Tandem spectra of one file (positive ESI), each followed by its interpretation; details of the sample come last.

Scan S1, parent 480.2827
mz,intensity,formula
86.096,45,C5H12N+
98.060,83,C5H8NO+
116.071,118,C5H10NO2+
126.055,158,C6H8NO2+
143.118,74,C7H15N2O+
167.118,44,C9H15N2O+
195.113,155,C10H15N2O2+
213.123,763,C10H17N2O3+
310.175,999,C15H24N3O4+
Assignment: C23H38N5O6+; most likely C23H37N5O6 as [M+H]+. No structure assigned. Likely class: Polypeptides. Estimated probability 1.00. RT 1.9 min.
Structure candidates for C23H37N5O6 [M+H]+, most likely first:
- 11% CCC(C)C(NC(=O)CN)C(=O)N1CCCC1C(=O)N1CCCC1C(=O)N1CCCC1C(=O)O (in silico)
- 3% CC(C)CC(NC(=O)CN)C(=O)N1CCCC1C(=O)N1CCCC1C(=O)N1CCCC1C(=O)O (in silico)
- 86% other

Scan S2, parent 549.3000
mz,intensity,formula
86.096,21,C5H12N+
263.139,56,C14H19N2O3+
333.189,96,
360.201,16,
361.185,21,
379.195,37,
421.242,16,
428.264,19,
432.258,36,C20H35N5NaO4+
446.273,107,C21H37N5NaO4+
478.264,22,
531.290,118,C24H40N6NaO6+ (H2O lost)
532.273,70,C24H39N5NaO7+ (NH3 lost)
549.301,999,C24H42N6NaO7+ (precursor)
Assignment: C24H42N6NaO7+; most likely C24H42N6O7 as [M+Na]+. No structure assigned. Likely class: Polypeptides. Estimated probability 0.99. RT 2.0 min.

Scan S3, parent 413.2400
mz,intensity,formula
86.096,999,C5H12N+
116.071,369,C5H10NO2+
157.097,532,C7H13N2O2+
173.128,51,C8H17N2O2+
183.149,62,C10H19N2O+
185.092,525,C8H13N2O3+
185.165,49,C10H21N2O+
201.123,487,C9H17N2O3+
211.143,45,C11H19N2O2+
213.123,445,C10H17N2O3+
229.155,136,C11H21N2O3+
280.166,47,C14H22N3O3+
298.175,353,C14H24N3O4+
413.240,98,C19H33N4O6+ (precursor)
Assignment: C19H33N4O6+; most likely C19H32N4O6 as [M+H]+. No structure assigned. Likely class: Polypeptides. Estimated probability 1.00. RT 1.9 min.
Structure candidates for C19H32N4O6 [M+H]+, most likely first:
- 5% CCC(C)C(NC(=O)C1CCCN1C(=O)C(N)CO)C(=O)N1CCCC1C(=O)O (in silico)
- 4% CC(C)CC(NC(=O)C1CCCN1C(=O)C(N)CO)C(=O)N1CCCC1C(=O)O (in silico)
- 3% CC(C)CC(NC(=O)C(CO)NC(=O)C1CCCN1)C(=O)N1CCCC1C(=O)O (in silico)
- 88% other

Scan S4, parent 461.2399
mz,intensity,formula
86.096,103,C5H12N+
98.060,57,C5H8NO+
126.055,50,C6H8NO2+
127.086,65,C6H11N2O+
153.102,75,C8H13N2O+
155.081,72,C7H11N2O2+
171.113,999,C8H15N2O2+
199.108,516,C9H15N2O3+
247.110,77,
263.139,766,C14H19N2O3+
360.192,387,C19H26N3O4+
461.238,185,C23H33N4O6+ (precursor)
Assignment: C23H33N4O6+; most likely C23H32N4O6 as [M+H]+. No structure assigned. Likely class: Polypeptides. Estimated probability 1.00. RT 2.2 min.
Structure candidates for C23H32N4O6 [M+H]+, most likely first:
- 16% CC(O)C(N)C(=O)N1CCCC1C(=O)N1CCCC1C(=O)NC(Cc1ccccc1)C(=O)O (in silico)
- 84% other

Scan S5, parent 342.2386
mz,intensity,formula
86.096,324,C5H12N+
116.071,175,C5H10NO2+
130.086,83,C6H12NO2+
183.149,100,C10H19N2O+
199.180,92,C11H23N2O+
211.144,98,C11H19N2O2+
229.155,999,C11H21N2O3+
342.239,122,C17H32N3O4+ (precursor)
Assignment: The ion is C17H32N3O4+. Likely class: Carboxylic acids and derivatives. Estimated probability 1.00. RT 2.2 min.

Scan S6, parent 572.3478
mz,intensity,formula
86.096,141,C5H12N+
98.060,76,C5H8NO+
120.081,96,C8H10N+
126.055,64,C6H8NO2+
215.139,599,C10H19N2O3+
312.191,999,C15H26N3O4+
Assignment: C30H46N5O6+; most likely C30H45N5O6 as [M+H]+. No structure assigned. Estimated probability 0.96. RT 2.7 min.
Structure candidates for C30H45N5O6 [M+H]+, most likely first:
- 5% CCC(C)C(NC(=O)C(N)Cc1ccccc1)C(=O)N1CCCC1C(=O)N1CCCC1C(=O)NC(C(=O)O)C(C)C (in silico)
- 4% CC(C)CC(NC(=O)C(N)Cc1ccccc1)C(=O)N1CCCC1C(=O)N1CCCC1C(=O)NC(C(=O)O)C(C)C (in silico)
- 3% CCC(C)C(N)C(=O)NC(Cc1ccccc1)C(=O)N1CCCC1C(=O)N1CCCC1C(=O)NC(C(=O)O)C(C)C (in silico)
- 88% other

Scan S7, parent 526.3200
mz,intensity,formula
86.097,422,C5H12N+
98.060,229,C5H8NO+
126.055,216,C6H8NO2+
169.134,627,C9H17N2O+
183.149,863,C10H19N2O+
195.113,123,C10H15N2O2+
197.128,497,C10H17N2O2+
211.144,784,C11H19N2O2+
294.181,143,C15H24N3O3+
308.196,127,C16H26N3O3+
316.186,429,C14H26N3O5+
407.265,201,C21H35N4O4+
413.240,999,C19H33N4O6+
526.326,379,C25H44N5O7+ (precursor)
Assignment: C25H44N5O7+; most likely C25H43N5O7 as [M+H]+. No structure assigned. Estimated probability 0.99. RT 1.9 min.

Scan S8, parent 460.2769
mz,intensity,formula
84.044,111,C4H6NO+
86.096,999,C5H12N+
101.071,62,C4H9N2O+
130.050,341,C5H8NO3+
131.118,109,C6H15N2O+
147.076,850,C5H11N2O3+
173.128,628,C8H17N2O2+
201.123,383,C9H17N2O3+
225.123,67,C11H17N2O3+
230.113,77,C9H16N3O4+
242.150,196,C11H20N3O3+
243.134,92,C11H19N2O4+
260.160,597,C11H22N3O4+
314.207,63,C15H28N3O4+
Assignment: C20H38N5O7+; most likely C20H37N5O7 as [M+H]+. No structure assigned. Estimated probability 0.98. RT 1.9 min.

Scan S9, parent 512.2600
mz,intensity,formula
86.060,446,C4H8NO+
86.096,999,C5H12N+
120.081,756,C8H10N+
157.133,226,C8H17N2O+
183.149,286,C10H19N2O+
185.128,187,C9H17N2O2+
191.118,294,C11H15N2O+
199.144,448,C10H19N2O2+
211.145,306,C11H19N2O2+
219.113,161,C12H15N2O2+
227.139,215,C11H19N2O3+
233.129,395,C13H17N2O2+
279.170,271,C15H23N2O3+
284.196,184,C14H26N3O3+
Assignment: C24H38N3O9+; most likely C24H37N3O9 as [M+H]+. No structure assigned. Estimated probability 0.91. RT 2.6 min.

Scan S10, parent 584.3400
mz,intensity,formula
86.096,999,C5H12N+
161.092,238,C6H13N2O3+
183.149,280,C10H19N2O+
195.076,197,C9H11N2O3+
211.145,223,C11H19N2O2+
212.103,610,C9H14N3O3+
244.129,198,C10H18N3O4+
260.160,180,C11H22N3O4+
266.149,241,C13H20N3O3+
307.176,202,
308.160,373,C15H22N3O4+
325.186,728,
424.254,192,C20H34N5O5+
584.346,354,C26H46N7O8+ (precursor)
Assignment: C26H46N7O8+; most likely C26H45N7O8 as [M+H]+. No structure assigned. Likely class: Polypeptides. Estimated probability 0.99. RT 2.1 min.

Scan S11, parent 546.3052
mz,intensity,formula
98.060,360,C5H8NO+
110.071,330,C5H8N3+
126.055,415,C6H8NO2+
156.077,999,C6H10N3O2+
169.133,115,C9H17N2O+
195.113,220,C10H15N2O2+
215.139,115,C10H19N2O3+
255.144,106,C11H19N4O3+
294.180,131,C15H24N3O3+
312.191,235,
352.198,261,C16H26N5O4+
391.235,125,C20H31N4O4+
449.251,525,C21H33N6O5+ (C5H7NO lost)
546.303,977,C26H40N7O6+ (precursor)
Assignment: C26H40N7O6+; most likely C26H39N7O6 as [M+H]+. No structure assigned. Likely class: Polypeptides. Estimated probability 0.99. RT 1.7 min.
Structure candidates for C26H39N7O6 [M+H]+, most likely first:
- 22% CC(C)C(NC(=O)C1CCCN1C(=O)C1CCCN1C(=O)C1CCCN1)C(=O)NC(Cc1cnc[nH]1)C(=O)O (in silico)
- 78% other

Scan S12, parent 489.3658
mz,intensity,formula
86.096,999,C5H12N+
87.100,72,
116.070,154,C5H10NO2+
136.076,121,C8H10NO+
213.123,751,C10H17N2O3+
245.186,483,C12H25N2O3+
Assignment: The ion is C24H49N4O6+. Likely class: Carboxylic acids and derivatives. Estimated probability 1.00. RT 2.0 min.
Structure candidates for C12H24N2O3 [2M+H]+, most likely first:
- 28% Leucylleucine, CC(C)CC(N)C(=O)NC(CC(C)C)C(=O)O
- 17% H-Ile-Leu-OH, CCC(C)C(N)C(=O)NC(CC(C)C)C(=O)O
- 10% Isoleucylisoleucine, CCC(C)C(N)C(=O)NC(C(=O)O)C(C)CC
- 6% H-Leu-Ile-OH, CCC(C)C(NC(=O)C(N)CC(C)C)C(=O)O
- 39% other

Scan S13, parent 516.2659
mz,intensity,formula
86.097,52,C5H12N+
157.097,117,C7H13N2O2+
185.092,134,C8H13N2O3+
187.108,285,C8H15N2O3+
215.103,101,C9H15N2O4+
215.139,999,C10H19N2O3+
302.170,202,C13H24N3O5+
Assignment: C22H38N5O9+; most likely C22H37N5O9 as [M+H]+. No structure assigned. Estimated probability 0.99. RT 1.7 min.
Structure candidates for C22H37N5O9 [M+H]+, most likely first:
- 12% CC(C)C(NC(=O)C1CCCN1C(=O)C(CO)NC(=O)C(NC(=O)C(N)CC(=O)O)C(C)C)C(=O)O (in silico)
- 88% other

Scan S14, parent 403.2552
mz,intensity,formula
86.097,999,C5H12N+
131.082,76,C5H11N2O2+
141.066,52,C6H9N2O2+
159.077,82,C6H11N2O3+
187.144,41,C9H19N2O2+
245.186,189,C12H25N2O3+
254.150,143,C12H20N3O3+
Assignment: C18H35N4O6+; most likely C18H34N4O6 as [M+H]+. No structure assigned. Likely class: Polypeptides. Estimated probability 0.98. RT 2.3 min.

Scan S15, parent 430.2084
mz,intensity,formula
83.060,188,C4H7N2+
84.044,164,C4H6NO+
86.096,999,C5H12N+
101.071,198,C4H9N2O+
120.081,270,C8H10N+
147.076,291,C5H11N2O3+
180.113,304,C9H14N3O+
181.097,390,C9H13N2O2+
188.071,784,C11H10NO2+
205.097,472,C11H13N2O2+
208.108,561,C10H14N3O2+
209.092,327,C10H13N2O3+
221.128,793,C12H17N2O2+
412.198,375,C21H26N5O4+ (H2O lost)
Assignment: C21H28N5O5+; most likely C21H27N5O5 as [M+H]+. No structure assigned. Likely class: Carboxylic acids and derivatives. Estimated probability 1.00. RT 2.1 min.
Structure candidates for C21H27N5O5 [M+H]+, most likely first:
- 49% NC(=O)CCC(N)C(=O)N1CCCC1C(=O)NC(Cc1c[nH]c2ccccc12)C(=O)O
- 51% other

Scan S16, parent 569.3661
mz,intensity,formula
86.096,999,C5H12N+
128.107,330,C7H14NO+
133.061,129,C4H9N2O3+
183.149,710,C10H19N2O+
199.180,137,C11H23N2O+
211.144,962,C11H19N2O2+
246.144,134,C10H20N3O4+
287.196,199,C14H27N2O4+
323.196,198,C17H27N2O4+
324.228,529,C17H30N3O3+
409.317,163,
437.312,168,C23H41N4O4+
456.280,103,C21H38N5O6+
569.366,496,C27H49N6O7+ (precursor)
Assignment: C27H49N6O7+; most likely C27H48N6O7 as [M+H]+. No structure assigned. Estimated probability 0.99. RT 2.6 min.

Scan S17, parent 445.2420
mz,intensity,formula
86.097,20,C5H12N+
105.066,15,C3H9N2O2+
138.053,102,C5H9NNaO2+
154.084,16,C6H13NNaO2+
216.098,29,C8H14N3O4+
217.101,27,C17H13+
229.155,61,C11H21N2O3+
230.158,20,
233.127,24,C11H18N2NaO2+
235.105,60,C10H16N2NaO3+
251.136,133,C11H20N2NaO3+
332.158,28,C15H23N3NaO4+
348.189,274,C16H27N3NaO4+ (C5H7NO lost)
445.242,999,C21H34N4NaO5+ (precursor)
Assignment: C21H34N4NaO5+; most likely C21H34N4O5 as [M+Na]+. No structure assigned. Likely class: Polypeptides. Estimated probability 0.97. RT 1.7 min.
Structure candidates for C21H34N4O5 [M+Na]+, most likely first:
- 9% CC(C)CC(N)C(=O)N1CCCC1C(=O)N1CCCC1C(=O)N1CCCC1C(=O)O (in silico)
- 6% CCC(C)C(N)C(=O)N1CCCC1C(=O)N1CCCC1C(=O)N1CCCC1C(=O)O (in silico)
- 85% other

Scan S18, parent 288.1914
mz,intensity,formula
86.096,347,C5H12N+
129.102,999,C6H13N2O+
132.102,146,C6H14NO2+
143.118,338,C7H15N2O+
157.097,242,C7H13N2O2+
171.113,90,C8H15N2O2+
Assignment: C13H26N3O4+; most likely C13H25N3O4 as [M+H]+. No structure assigned. Estimated probability 0.97. RT 1.8 min.
Structure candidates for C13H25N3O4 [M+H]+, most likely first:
- 10% Gly-Val-Leu, CC(C)CC(NC(=O)C(NC(=O)CN)C(C)C)C(=O)O
- 8% Gly-Leu-Val, CC(C)CC(NC(=O)CN)C(=O)NC(C(=O)O)C(C)C
- 7% Leu-Gly-Val, CC(C)CC(N)C(=O)NCC(=O)NC(C(=O)O)C(C)C
- 6% Gly-Ile-Val, CCC(C)C(NC(=O)CN)C(=O)NC(C(=O)O)C(C)C
- 5% Gly-Val-Ile, CCC(C)C(NC(=O)C(NC(=O)CN)C(C)C)C(=O)O
- 64% other

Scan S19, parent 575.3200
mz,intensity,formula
86.096,65,C5H12N+
89.071,150,C3H9N2O+
166.050,50,C8H8NO3+
183.076,175,C8H11N2O3+
200.103,490,C8H14N3O3+
263.139,999,C14H19N2O3+
313.186,130,C14H25N4O4+
376.223,139,C20H30N3O4+
Assignment: C28H43N6O7+; most likely C28H42N6O7 as [M+H]+. No structure assigned. Likely class: Polypeptides. Estimated probability 0.98. RT 2.8 min.

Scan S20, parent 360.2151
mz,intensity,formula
86.097,487,C5H12N+
88.039,42,C3H6NO2+
116.070,70,C5H10NO2+
120.081,147,C8H10N+
132.102,60,C6H14NO2+
141.102,92,C7H13N2O+
156.102,79,C8H14NO2+
183.113,67,C9H15N2O2+
200.139,47,C9H18N3O2+
201.123,999,C9H17N2O3+
213.123,246,C10H17N2O3+
217.134,137,C13H17N2O+
229.118,128,C10H17N2O4+
245.128,121,C14H17N2O2+
Assignment: The ion is C16H30N3O6+. Possibly formed in the source. Estimated probability 1.00. RT 2.3 min.

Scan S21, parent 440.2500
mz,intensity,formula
86.096,999,C5H12N+
116.071,431,C5H10NO2+
125.071,222,C6H9N2O+
183.149,145,C10H19N2O+
184.108,110,C8H14N3O2+
195.076,304,C9H11N2O3+
212.103,511,C9H14N3O3+
213.123,232,C10H17N2O3+
220.145,408,C12H18N3O+
229.155,220,C11H21N2O3+
266.149,615,C13H20N3O3+
307.175,185,C15H23N4O3+
308.160,780,C15H22N3O4+
325.187,885,C15H25N4O4+
Assignment: C20H34N5O6+; most likely C20H33N5O6 as [M+H]+. No structure assigned. Likely class: Polypeptides. Estimated probability 1.00. RT 1.9 min.
Structure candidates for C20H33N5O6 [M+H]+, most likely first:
- 7% CC(C)CC(NC(=O)C1CCCN1C(=O)C(N)CC(N)=O)C(=O)N1CCCC1C(=O)O (in silico)
- 4% CCC(C)C(NC(=O)C1CCCN1C(=O)C(N)CC(N)=O)C(=O)N1CCCC1C(=O)O (in silico)
- 89% other

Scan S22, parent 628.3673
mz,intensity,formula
169.134,999,C9H17N2O+
171.149,446,C9H19N2O+
197.129,839,C10H17N2O2+
199.144,363,C10H19N2O2+
212.103,241,C9H14N3O3+
252.134,147,C12H18N3O3+
294.144,290,C14H20N3O4+
298.175,168,
311.170,384,
313.186,328,
316.186,940,C14H26N3O5+
322.139,140,C15H20N3O5+
410.240,163,
430.229,273,C18H32N5O7+
Assignment: C28H50N7O9+; most likely C28H49N7O9 as [M+H]+. No structure assigned. Likely class: Polypeptides. Estimated probability 0.93. RT 1.8 min.

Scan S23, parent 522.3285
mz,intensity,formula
86.096,224,C5H12N+
98.060,158,C5H8NO+
126.055,188,C6H8NO2+
183.149,345,C10H19N2O+
195.113,117,C10H15N2O2+
211.144,262,C11H19N2O2+
215.139,603,C10H19N2O3+
308.196,69,C16H26N3O3+
312.191,999,C15H26N3O4+
409.244,353,C20H33N4O5+
522.329,200,C26H44N5O6+ (precursor)
Assignment: C26H44N5O6+; most likely C26H43N5O6 as [M+H]+. No structure assigned. Likely class: Polypeptides. Estimated probability 1.00. RT 2.1 min.
Structure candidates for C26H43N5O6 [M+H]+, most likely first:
- 8% CCC(C)C(N)C(=O)N1CCCC1C(=O)N1CCCC1C(=O)N1CCCC1C(=O)NC(C(=O)O)C(C)C (in silico)
- 8% CC(C)CC(N)C(=O)N1CCCC1C(=O)N1CCCC1C(=O)N1CCCC1C(=O)NC(C(=O)O)C(C)C (in silico)
- 84% other

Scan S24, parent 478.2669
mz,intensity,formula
84.044,82,C4H6NO+
86.096,360,C5H12N+
120.081,999,C8H10N+
130.050,315,C5H8NO3+
147.076,718,C5H11N2O3+
157.133,286,C8H17N2O+
185.128,220,C9H17N2O2+
235.144,51,C13H19N2O2+
252.095,81,C6H14N5O6+
277.117,101,C14H17N2O4+
294.144,581,C14H20N3O4+
365.180,140,
394.234,118,C20H32N3O5+ (C3H4N2O lost)
478.264,332,C23H36N5O6+ (precursor)
Assignment: C23H36N5O6+; most likely C23H35N5O6 as [M+H]+. No structure assigned. Likely class: Polypeptides. Estimated probability 1.00. RT 2.3 min.

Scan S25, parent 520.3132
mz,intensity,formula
86.096,194,C5H12N+
98.060,163,C5H8NO+
116.071,112,C5H10NO2+
126.055,235,C6H8NO2+
167.118,56,C9H15N2O+
183.149,235,C10H19N2O+
195.113,207,C10H15N2O2+
211.144,196,C11H19N2O2+
213.123,729,C10H17N2O3+
308.196,103,C16H26N3O3+
310.175,999,C15H24N3O4+
407.229,330,C20H31N4O5+
520.313,159,C26H42N5O6+ (precursor)
Assignment: C26H42N5O6+; most likely C26H41N5O6 as [M+H]+. No structure assigned. Estimated probability 1.00. RT 2.0 min.
Structure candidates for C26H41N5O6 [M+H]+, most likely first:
- 12% CCC(C)C(N)C(=O)N1CCCC1C(=O)N1CCCC1C(=O)N1CCCC1C(=O)N1CCCC1C(=O)O (in silico)
- 8% CC(C)CC(N)C(=O)N1CCCC1C(=O)N1CCCC1C(=O)N1CCCC1C(=O)N1CCCC1C(=O)O (in silico)
- 80% other

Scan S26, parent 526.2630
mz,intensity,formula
86.096,62,C5H12N+
110.072,47,C5H8N3+
123.053,61,C4H8N2NaO+
169.058,44,C5H10N2NaO3+
183.150,31,C10H19N2O+
213.123,63,C10H17N2O3+
236.137,49,C10H19N3NaO2+
264.132,49,C11H19N3NaO3+
282.142,199,
285.120,34,
361.184,37,C16H26N4NaO4+
379.195,404,C16H28N4NaO5+
508.252,95,C25H35N5NaO5+ (H2O lost)
526.264,999,C25H37N5NaO6+ (precursor)
Assignment: C25H37N5NaO6+; most likely C25H37N5O6 as [M+Na]+. No structure assigned. Estimated probability 0.99. RT 2.8 min.

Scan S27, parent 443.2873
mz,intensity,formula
86.097,787,C5H12N+
101.071,77,C4H9N2O+
116.071,419,C5H10NO2+
171.113,185,C8H15N2O2+
183.149,152,C10H19N2O+
187.144,999,C9H19N2O2+
199.108,150,C9H15N2O3+
211.144,70,C11H19N2O2+
215.139,749,C10H19N2O3+
229.155,357,C11H21N2O3+
245.186,71,C12H25N2O3+
312.192,94,C15H26N3O4+
328.223,99,C16H30N3O4+
443.289,134,C21H39N4O6+ (precursor)
Assignment: C21H39N4O6+; most likely C21H38N4O6 as [M+H]+. No structure assigned. Estimated probability 0.96. RT 2.4 min.

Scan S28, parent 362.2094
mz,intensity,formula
86.096,89,C5H12N+
98.060,46,C5H8NO+
120.081,359,C8H10N+
169.133,220,C9H17N2O+
197.128,137,C10H17N2O2+
215.139,926,C10H19N2O3+
217.134,239,C13H17N2O+
245.128,180,C14H17N2O2+
263.139,999,C14H19N2O3+ (C5H9NO lost)
362.207,363,C19H28N3O4+ (precursor)
Assignment: C19H28N3O4+; most likely C19H27N3O4 as [M+H]+. No structure assigned. Estimated probability 0.98. RT 2.2 min.
Structure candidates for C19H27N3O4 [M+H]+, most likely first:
- 49% Val-Pro-Phe, CC(C)C(N)C(=O)N1CCCC1C(=O)NC(Cc1ccccc1)C(=O)O
- 4% Val-Phe-Pro, CC(C)C(N)C(=O)NC(Cc1ccccc1)C(=O)N1CCCC1C(=O)O
- 4% Phe-Pro-Val, CC(C)C(NC(=O)C1CCCN1C(=O)C(N)Cc1ccccc1)C(=O)O
- 43% other

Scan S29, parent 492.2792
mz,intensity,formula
86.096,212,C5H12N+
110.071,57,C5H8N3+
126.055,46,C6H8NO2+
156.077,110,C6H10N3O2+
169.058,41,C5H10N2NaO3+
183.149,162,C10H19N2O+
199.180,55,C11H23N2O+
211.144,64,C11H19N2O2+
236.137,83,C10H19N3NaO2+
282.142,190,
349.221,116,C16H30N4NaO3+
395.227,255,C17H32N4NaO5+ (C5H7NO lost)
449.250,50,C21H36N3NaO6+•
492.280,999,C22H39N5NaO6+ (precursor)
Assignment: C22H39N5NaO6+; most likely C22H39N5O6 as [M+Na]+. No structure assigned. Estimated probability 0.96. RT 2.6 min.

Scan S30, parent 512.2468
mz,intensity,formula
86.097,51,C5H12N+
155.043,47,C4H8N2NaO3+
213.123,39,C10H17N2O3+
233.126,23,C11H18N2NaO2+
251.136,56,
352.199,254,
362.183,31,
380.194,104,
397.223,38,
398.204,154,
407.240,26,C22H32N4NaO2+
423.237,489,C22H32N4NaO3+ (C2H3NO3 lost)
495.221,514,C24H32N4NaO6+ (NH3 lost)
512.248,999,C24H35N5NaO6+ (precursor)
Assignment: C24H35N5NaO6+; most likely C24H35N5O6 as [M+Na]+. No structure assigned. This ion alone may not settle the call. Estimated probability 0.92. RT 2.3 min.

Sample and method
Species: Zea mays
MS platform: Q-Exactive
Preparation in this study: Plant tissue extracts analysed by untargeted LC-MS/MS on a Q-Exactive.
Run details: treatment: uninoculated control; material: seed; time: time point T2
Study: Corn Time Laps II
